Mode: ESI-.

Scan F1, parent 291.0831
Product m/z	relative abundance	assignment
291.0835	100.0	precursor
273.0727	41.5	C10H13N2O7- loss of H2O
247.0952	13.2	C9H15N2O6- loss of CO2
215.0692	11.7	C8H11N2O5- loss of C2H4O3
203.1041	11.1	C8H15N2O4- loss of C2O4
201.0887	27.2	C8H13N2O4- loss of C2H2O4
187.0741	14.2	C7H11N2O4- loss of C3H4O4
181.1554	9.5
159.1153	74.1	C7H15N2O2- loss of C3O6
157.0990	19.2	C7H13N2O2- loss of C3H2O6
149.9053	8.2
91.9740	14.9
88.0410	18.7	C3H6NO2-
75.0091	10.4	C2H3O3-
-> C10H16N2O8, [M-H]-: EDTA or an isomer (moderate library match). N(CCN(CC(=O)O)CC(=O)O)(CC(=O)O)CC(=O)O. Belongs to Organic acids and derivatives / Carboxylic acids and derivatives. Observed at 2.3 min. Collision energy 27.5.

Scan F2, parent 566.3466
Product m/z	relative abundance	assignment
506.3244	35.3	C25H49NO7P- loss of C2H4O2
281.2487	100.0	C18H33O2-
271.8119	3.8
242.0815	4.9
224.0700	13.3	C7H15NO5P-
109.0612	3.8
91.9785	4.9
91.9733	8.8
-> Level 3: LPC 18:1 | C26H52NO7P | [M+HCOO]-. Observed at 3.8 min. Collision energy 27.5.

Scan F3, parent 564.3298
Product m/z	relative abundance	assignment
504.3088	9.1	C25H47NO7P- loss of C2H4O2
309.2798	100.0
279.2336	34.4	C18H31O2-
263.8923	8.5
122.9984	8.1
107.1467	9.2
91.9755	61.7
67.9479	7.5
-> LPC 18:2, C26H50NO7P, [M+HCOO]-; lysophosphatidylcholine by its class-specific fragments. The chain is known only by its carbons and double bonds. Observed at 4.1 min. Collision energy 27.5.

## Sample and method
Acquired on: Thermo Q Exactive Orbitrap
Run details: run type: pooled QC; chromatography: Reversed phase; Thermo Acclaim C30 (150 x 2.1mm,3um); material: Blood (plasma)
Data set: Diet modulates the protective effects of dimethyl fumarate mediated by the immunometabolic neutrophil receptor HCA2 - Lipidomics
